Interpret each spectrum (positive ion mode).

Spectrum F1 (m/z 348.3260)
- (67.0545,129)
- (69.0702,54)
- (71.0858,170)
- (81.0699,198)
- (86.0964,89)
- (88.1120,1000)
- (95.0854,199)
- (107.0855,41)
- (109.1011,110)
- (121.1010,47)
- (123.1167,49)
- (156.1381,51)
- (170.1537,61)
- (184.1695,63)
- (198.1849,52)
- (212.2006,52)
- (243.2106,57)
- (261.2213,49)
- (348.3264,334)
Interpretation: The ion is C23H42NO+. Confidence 1.00. RT 425 s.
Peak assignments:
  67.0545 C5H7+
  69.0702 C5H9+
  71.0858 C5H11+
  81.0699 C6H9+
  86.0964 C5H12N+
  88.1120 C5H14N+
  95.0854 C7H11+
  107.0855 C8H11+
  109.1011 C8H13+
  121.1010 C9H13+
  123.1167 C9H15+
  156.1381 C9H18NO+
  170.1537 C10H20NO+
  184.1695 C11H22NO+
  198.1849 C12H24NO+
  212.2006 C13H26NO+
  261.2213 C18H29O+ (loss of C5H13N)
  348.3264 C23H42NO+ (precursor)

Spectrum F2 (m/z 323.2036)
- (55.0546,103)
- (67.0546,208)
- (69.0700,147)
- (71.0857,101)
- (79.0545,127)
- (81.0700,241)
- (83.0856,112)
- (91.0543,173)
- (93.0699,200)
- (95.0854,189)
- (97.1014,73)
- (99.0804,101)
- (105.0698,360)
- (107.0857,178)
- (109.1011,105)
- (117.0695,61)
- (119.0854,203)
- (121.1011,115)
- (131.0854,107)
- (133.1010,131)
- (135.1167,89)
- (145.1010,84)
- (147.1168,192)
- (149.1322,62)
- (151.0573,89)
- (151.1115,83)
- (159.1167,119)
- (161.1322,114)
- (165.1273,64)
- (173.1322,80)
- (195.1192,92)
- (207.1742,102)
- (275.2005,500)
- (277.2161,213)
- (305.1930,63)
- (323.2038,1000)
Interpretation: Best ion formula, uncertain: C19H31O2S+. Confidence 0.53. RT 430 s.
Peak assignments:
  55.0546 C4H7+
  67.0546 C5H7+
  69.0700 C5H9+
  71.0857 C5H11+
  79.0545 C6H7+
  81.0700 C6H9+
  83.0856 C6H11+
  91.0543 C7H7+
  93.0699 C7H9+
  95.0854 C7H11+
  97.1014 C7H13+
  99.0804 C6H11O+
  105.0698 C8H9+
  107.0857 C8H11+
  109.1011 C8H13+
  117.0695 C9H9+
  119.0854 C9H11+
  121.1011 C9H13+
  131.0854 C10H11+
  133.1010 C10H13+
  135.1167 C10H15+
  145.1010 C11H13+
  147.1168 C11H15+
  149.1322 C11H17+
  151.0573 C9H11S+
  151.1115 C10H15O+
  159.1167 C12H15+
  161.1322 C12H17+
  165.1273 C11H17O+
  173.1322 C13H17+
  195.1192 C12H19S+
  207.1742 C14H23O+
  275.2005 C18H27O2+ (loss of CH4S)
  277.2161 C18H29O2+ (loss of CH2S)
  305.1930 C19H29OS+ (loss of H2O)
  323.2038 C19H31O2S+ (precursor)

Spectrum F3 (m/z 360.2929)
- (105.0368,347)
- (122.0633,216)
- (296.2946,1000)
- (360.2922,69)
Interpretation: Likely formula C20H41NO2S ([M+H]+, ion C20H42NO2S+). Confidence 0.97. RT 425 s.
Peak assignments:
  105.0368 C4H9OS+
  122.0633 C4H12NOS+
  296.2946 C19H38NO+ (loss of CH4OS)
  360.2922 C20H42NO2S+ (precursor)
Chance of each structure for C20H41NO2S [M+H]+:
  CCCCCCCCCCCCCCCC(=O)NCCCS(C)=O (in silico): 15%
  not listed: 85%

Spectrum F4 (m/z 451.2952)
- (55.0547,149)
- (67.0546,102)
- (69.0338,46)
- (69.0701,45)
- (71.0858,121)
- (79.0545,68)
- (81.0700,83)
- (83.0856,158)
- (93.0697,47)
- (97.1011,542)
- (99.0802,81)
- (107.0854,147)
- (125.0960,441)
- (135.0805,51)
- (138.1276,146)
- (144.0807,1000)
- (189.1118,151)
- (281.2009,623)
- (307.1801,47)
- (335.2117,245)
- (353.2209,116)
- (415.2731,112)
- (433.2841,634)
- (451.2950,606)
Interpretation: Likely formula C28H38N2O3 ([M+H]+, ion C28H39N2O3+). Confidence 0.82. RT 437 s.
Peak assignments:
  55.0547 C4H7+
  67.0546 C5H7+
  69.0338 C4H5O+
  69.0701 C5H9+
  71.0858 C5H11+
  79.0545 C6H7+
  81.0700 C6H9+
  83.0856 C6H11+
  93.0697 C7H9+
  97.1011 C7H13+
  99.0802 C6H11O+
  107.0854 C8H11+
  125.0960 C8H13O+
  135.0805 C9H11O+
  138.1276 C9H16N+
  144.0807 C10H10N+
  281.2009 C19H25N2+
  307.1801 C20H23N2O+
  335.2117 C22H27N2O+
  415.2731 C28H35N2O+ (loss of 2 H2O)
  433.2841 C28H37N2O2+ (loss of H2O)
  451.2950 C28H39N2O3+ (precursor)

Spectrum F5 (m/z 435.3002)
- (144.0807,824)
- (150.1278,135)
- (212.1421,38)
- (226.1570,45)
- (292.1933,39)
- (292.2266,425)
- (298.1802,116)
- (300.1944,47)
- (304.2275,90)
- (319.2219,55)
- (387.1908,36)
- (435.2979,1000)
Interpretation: The ion is C28H39N2O2+. Confidence 0.98. RT 437 s.
Peak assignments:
  144.0807 C10H10N+
  150.1278 C10H16N+
  292.2266 C18H30NO2+
  298.1802 C19H24NO2+
  304.2275 C19H30NO2+
  435.2979 C28H39N2O2+ (precursor)

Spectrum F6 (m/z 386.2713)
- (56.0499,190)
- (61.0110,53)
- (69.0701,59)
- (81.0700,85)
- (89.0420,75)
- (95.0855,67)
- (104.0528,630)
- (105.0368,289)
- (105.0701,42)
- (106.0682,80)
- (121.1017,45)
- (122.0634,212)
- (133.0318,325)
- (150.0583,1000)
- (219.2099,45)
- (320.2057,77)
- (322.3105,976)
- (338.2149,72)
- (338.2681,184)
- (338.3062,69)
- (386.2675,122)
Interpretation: Likely formula C21H39NO3S ([M+H]+, ion C21H40NO3S+). Confidence 0.93. RT 446 s.
Peak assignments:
  56.0499 C3H6N+
  61.0110 C2H5S+
  69.0701 C5H9+
  81.0700 C6H9+
  89.0420 C4H9S+
  95.0855 C7H11+
  104.0528 C4H10NS+
  105.0368 C4H9OS+
  105.0701 C8H9+
  106.0682 C4H12NS+
  121.1017 C9H13+
  122.0634 C4H12NOS+
  133.0318 C5H9O2S+
  150.0583 C5H12NO2S+
  219.2099 C16H27+
  322.3105 C21H40NO+ (loss of O2S)
  338.2149 C19H32NO2S+ (loss of C2H8O)
  338.2681 C20H36NO3+ (loss of CH4S)
  338.3062 C21H40NO2+ (loss of OS)

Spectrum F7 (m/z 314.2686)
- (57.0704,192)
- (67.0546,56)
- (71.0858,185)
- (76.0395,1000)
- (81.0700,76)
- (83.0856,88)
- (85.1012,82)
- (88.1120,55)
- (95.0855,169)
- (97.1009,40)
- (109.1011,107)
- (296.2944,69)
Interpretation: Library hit: N-palmitoylglycine; C18H35NO3; [M+H]+; CCCCCCCCCCCCCCCC(=O)NCC(=O)O. Chain isomers are possible. RT 442 s.
Peak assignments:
  57.0704 C4H9+
  67.0546 C5H7+
  71.0858 C5H11+
  76.0395 C2H6NO2+
  81.0700 C6H9+
  83.0856 C6H11+
  85.1012 C6H13+
  95.0855 C7H11+
  97.1009 C7H13+
  109.1011 C8H13+

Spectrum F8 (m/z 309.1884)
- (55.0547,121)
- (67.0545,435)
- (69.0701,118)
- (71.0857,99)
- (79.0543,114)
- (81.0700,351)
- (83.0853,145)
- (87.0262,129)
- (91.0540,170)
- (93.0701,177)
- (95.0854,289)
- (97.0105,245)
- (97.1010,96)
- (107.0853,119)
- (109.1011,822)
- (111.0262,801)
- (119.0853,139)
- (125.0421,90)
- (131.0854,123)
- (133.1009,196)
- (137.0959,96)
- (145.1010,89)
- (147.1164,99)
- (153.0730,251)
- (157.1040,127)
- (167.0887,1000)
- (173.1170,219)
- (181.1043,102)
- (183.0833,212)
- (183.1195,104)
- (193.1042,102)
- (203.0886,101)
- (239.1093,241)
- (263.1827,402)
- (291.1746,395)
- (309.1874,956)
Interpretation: Best ion formula, uncertain: C18H29O2S+. Confidence 0.80. RT 428 s.
Peak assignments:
  55.0547 C4H7+
  67.0545 C5H7+
  69.0701 C5H9+
  71.0857 C5H11+
  79.0543 C6H7+
  81.0700 C6H9+
  83.0853 C6H11+
  87.0262 C4H7S+
  91.0540 C7H7+
  93.0701 C7H9+
  95.0854 C7H11+
  97.0105 C5H5S+
  97.1010 C7H13+
  107.0853 C8H11+
  109.1011 C8H13+
  111.0262 C6H7S+
  119.0853 C9H11+
  125.0421 C7H9S+
  131.0854 C10H11+
  133.1009 C10H13+
  137.0959 C9H13O+
  145.1010 C11H13+
  147.1164 C11H15+
  153.0730 C9H13S+
  157.1040 C9H17S+
  167.0887 C10H15S+
  181.1043 C11H17S+
  183.0833 C10H15OS+
  183.1195 C11H19S+
  193.1042 C12H17S+
  239.1093 C13H19O2S+ (loss of C5H10)
  263.1827 C17H27S+ (loss of CH2O2)
  309.1874 C18H29O2S+ (precursor)

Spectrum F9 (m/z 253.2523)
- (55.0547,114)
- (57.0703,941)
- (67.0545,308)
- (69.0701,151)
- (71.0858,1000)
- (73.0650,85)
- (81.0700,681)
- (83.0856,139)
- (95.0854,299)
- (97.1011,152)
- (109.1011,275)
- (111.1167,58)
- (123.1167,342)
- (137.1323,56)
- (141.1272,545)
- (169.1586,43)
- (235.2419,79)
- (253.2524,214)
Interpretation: The ion is C17H33O+. Confidence 1.00. RT 433 s.
Peak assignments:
  55.0547 C4H7+
  57.0703 C4H9+
  67.0545 C5H7+
  69.0701 C5H9+
  71.0858 C5H11+
  73.0650 C4H9O+
  81.0700 C6H9+
  83.0856 C6H11+
  95.0854 C7H11+
  97.1011 C7H13+
  109.1011 C8H13+
  111.1167 C8H15+
  123.1167 C9H15+
  137.1323 C10H17+
  141.1272 C9H17O+
  169.1586 C11H21O+ (loss of C6H12)
  235.2419 C17H31+ (loss of H2O)
  253.2524 C17H33O+ (precursor)

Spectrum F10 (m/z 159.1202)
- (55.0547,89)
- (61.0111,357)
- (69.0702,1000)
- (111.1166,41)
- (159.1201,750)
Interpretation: The ion is C9H19S+. Confidence 0.99. RT 436 s.
Peak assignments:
  55.0547 C4H7+
  61.0111 C2H5S+ (loss of C7H14)
  69.0702 C5H9+ (loss of C4H10S)
  111.1166 C8H15+ (loss of CH4S)
  159.1201 C9H19S+ (precursor)

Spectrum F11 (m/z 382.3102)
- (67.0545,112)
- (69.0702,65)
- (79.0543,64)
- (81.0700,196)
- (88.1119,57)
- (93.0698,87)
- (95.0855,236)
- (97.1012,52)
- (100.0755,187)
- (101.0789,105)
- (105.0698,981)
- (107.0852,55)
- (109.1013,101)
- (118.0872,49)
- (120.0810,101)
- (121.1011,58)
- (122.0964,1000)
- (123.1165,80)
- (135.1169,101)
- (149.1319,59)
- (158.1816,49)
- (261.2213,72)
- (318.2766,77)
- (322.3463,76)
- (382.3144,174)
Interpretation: Likely formula C26H39NO ([M+H]+, ion C26H40NO+). Likely class: Fatty Acyls. Confidence 0.93. RT 430 s.
Peak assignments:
  67.0545 C5H7+
  69.0702 C5H9+
  79.0543 C6H7+
  81.0700 C6H9+
  88.1119 C5H14N+
  93.0698 C7H9+
  95.0855 C7H11+
  97.1012 C7H13+
  100.0755 C5H10NO+
  105.0698 C8H9+
  107.0852 C8H11+
  109.1013 C8H13+
  120.0810 C8H10N+
  121.1011 C9H13+
  122.0964 C8H12N+
  123.1165 C9H15+
  135.1169 C10H15+
  149.1319 C11H17+
  261.2213 C18H29O+
  382.3144 C26H40NO+ (precursor)

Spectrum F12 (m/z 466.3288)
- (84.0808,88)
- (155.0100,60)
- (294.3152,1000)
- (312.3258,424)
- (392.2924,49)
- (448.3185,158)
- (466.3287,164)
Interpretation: Likely formula C23H48NO6P ([M+H]+, ion C23H49NO6P+). Confidence 0.97. RT 423 s.
Peak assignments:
  84.0808 C5H10N+
  155.0100 C3H8O5P+
  294.3152 C20H40N+
  312.3258 C20H42NO+
  392.2924 C20H43NO4P+ (loss of C3H6O2)
  448.3185 C23H47NO5P+ (loss of H2O)
  466.3287 C23H49NO6P+ (precursor)

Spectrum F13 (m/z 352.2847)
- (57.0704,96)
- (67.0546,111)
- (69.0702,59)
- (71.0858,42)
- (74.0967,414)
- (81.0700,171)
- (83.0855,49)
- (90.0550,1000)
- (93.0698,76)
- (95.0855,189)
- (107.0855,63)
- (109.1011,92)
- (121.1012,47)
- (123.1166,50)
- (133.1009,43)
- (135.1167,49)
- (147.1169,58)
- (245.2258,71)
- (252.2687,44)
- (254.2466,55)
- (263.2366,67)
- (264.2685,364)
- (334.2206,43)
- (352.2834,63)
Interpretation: C21H37NO3, [M+H]+: FA 18:2 amide of alanine or an isomer (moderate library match). Double-bond position and branching are not determined. RT 442 s.
Peak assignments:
  57.0704 C4H9+
  67.0546 C5H7+
  69.0702 C5H9+
  71.0858 C5H11+
  81.0700 C6H9+
  83.0855 C6H11+
  90.0550 C3H8NO2+
  93.0698 C7H9+
  95.0855 C7H11+
  107.0855 C8H11+
  109.1011 C8H13+
  121.1012 C9H13+
  123.1166 C9H15+
  133.1009 C10H13+
  135.1167 C10H15+
  147.1169 C11H15+
  245.2258 C18H29+
  263.2366 C18H31O+ (loss of C3H7NO2)
  264.2685 C18H34N+ (loss of C3H4O3)
  352.2834 C21H38NO3+ (precursor)

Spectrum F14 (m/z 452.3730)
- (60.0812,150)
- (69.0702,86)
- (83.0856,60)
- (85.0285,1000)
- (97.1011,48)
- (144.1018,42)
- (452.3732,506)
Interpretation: The ion is C27H50NO4+. Confidence 1.00. RT 430 s.
Peak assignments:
  60.0812 C3H10N+
  69.0702 C5H9+
  83.0856 C6H11+
  85.0285 C4H5O2+
  97.1011 C7H13+
  144.1018 C7H14NO2+
  452.3732 C27H50NO4+ (precursor)

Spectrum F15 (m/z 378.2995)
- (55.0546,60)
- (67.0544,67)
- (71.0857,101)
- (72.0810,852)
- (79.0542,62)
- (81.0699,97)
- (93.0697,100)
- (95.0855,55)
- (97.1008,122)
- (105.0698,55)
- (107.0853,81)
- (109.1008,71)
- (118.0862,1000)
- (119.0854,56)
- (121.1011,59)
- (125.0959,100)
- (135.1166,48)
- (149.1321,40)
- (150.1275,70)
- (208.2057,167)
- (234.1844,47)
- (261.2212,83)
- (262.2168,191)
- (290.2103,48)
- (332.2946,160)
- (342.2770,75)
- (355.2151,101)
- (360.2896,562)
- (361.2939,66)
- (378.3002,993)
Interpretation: The ion is C23H40NO3+. Confidence 1.00. RT 439 s.
Peak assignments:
  55.0546 C4H7+
  67.0544 C5H7+
  71.0857 C5H11+
  72.0810 C4H10N+
  79.0542 C6H7+
  81.0699 C6H9+
  93.0697 C7H9+
  95.0855 C7H11+
  97.1008 C7H13+
  105.0698 C8H9+
  107.0853 C8H11+
  109.1008 C8H13+
  118.0862 C5H12NO2+
  119.0854 C9H11+
  121.1011 C9H13+
  125.0959 C8H13O+
  135.1166 C10H15+
  149.1321 C11H17+
  150.1275 C10H16N+
  208.2057 C14H26N+
  234.1844 C15H24NO+
  261.2212 C18H29O+
  262.2168 C17H28NO+
  332.2946 C22H38NO+ (loss of CH2O2)
  360.2896 C23H38NO2+ (loss of H2O)
  378.3002 C23H40NO3+ (precursor)

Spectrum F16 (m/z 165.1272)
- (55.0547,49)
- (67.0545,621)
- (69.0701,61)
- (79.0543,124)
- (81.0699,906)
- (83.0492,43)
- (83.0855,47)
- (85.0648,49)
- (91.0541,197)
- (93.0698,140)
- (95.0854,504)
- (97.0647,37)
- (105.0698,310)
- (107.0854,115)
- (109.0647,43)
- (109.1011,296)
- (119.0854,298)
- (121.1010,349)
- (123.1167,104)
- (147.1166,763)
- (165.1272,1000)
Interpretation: The ion is C11H17O+. Confidence 1.00. RT 432 s.
Peak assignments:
  55.0547 C4H7+
  67.0545 C5H7+ (loss of C6H10O)
  69.0701 C5H9+ (loss of C6H8O)
  79.0543 C6H7+ (loss of C5H10O)
  81.0699 C6H9+ (loss of C5H8O)
  83.0492 C5H7O+ (loss of C6H10)
  83.0855 C6H11+ (loss of C5H6O)
  85.0648 C5H9O+ (loss of C6H8)
  91.0541 C7H7+ (loss of C4H10O)
  93.0698 C7H9+ (loss of C4H8O)
  95.0854 C7H11+ (loss of C4H6O)
  97.0647 C6H9O+ (loss of C5H8)
  105.0698 C8H9+ (loss of C3H8O)
  107.0854 C8H11+ (loss of C3H6O)
  109.0647 C7H9O+ (loss of C4H8)
  109.1011 C8H13+ (loss of C3H4O)
  119.0854 C9H11+ (loss of C2H6O)
  121.1010 C9H13+ (loss of C2H4O)
  123.1167 C9H15+ (loss of C2H2O)
  147.1166 C11H15+ (loss of H2O)
  165.1272 C11H17O+ (precursor)

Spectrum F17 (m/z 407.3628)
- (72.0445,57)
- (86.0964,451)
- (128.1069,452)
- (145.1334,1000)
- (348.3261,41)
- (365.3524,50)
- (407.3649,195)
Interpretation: Likely formula C25H46N2O2 ([M+H]+, ion C25H47N2O2+). Likely class: Carboximidic acids and derivatives. Confidence 0.95. RT 432 s.
Peak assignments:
  72.0445 C3H6NO+
  86.0964 C5H12N+
  128.1069 C7H14NO+
  145.1334 C7H17N2O+
  348.3261 C23H42NO+ (loss of C2H5NO)
  365.3524 C23H45N2O+ (loss of C2H2O)
  407.3649 C25H47N2O2+ (precursor)

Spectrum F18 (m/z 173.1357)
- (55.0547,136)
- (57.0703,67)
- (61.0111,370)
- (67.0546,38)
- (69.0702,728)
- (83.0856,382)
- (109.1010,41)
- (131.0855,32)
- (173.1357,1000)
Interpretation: The ion is C10H21S+. Confidence 0.99. RT 441 s.
Peak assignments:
  55.0547 C4H7+
  57.0703 C4H9+
  61.0111 C2H5S+
  67.0546 C5H7+
  69.0702 C5H9+
  83.0856 C6H11+ (loss of C4H10S)
  109.1010 C8H13+ (loss of C2H8S)
  173.1357 C10H21S+ (precursor)
Chance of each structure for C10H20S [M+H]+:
  CCCCCCC=CCSC (in silico): 16%
  not listed: 84%

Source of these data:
Source given for the study: environmental samples
Acquired on: Q Exactive
Method: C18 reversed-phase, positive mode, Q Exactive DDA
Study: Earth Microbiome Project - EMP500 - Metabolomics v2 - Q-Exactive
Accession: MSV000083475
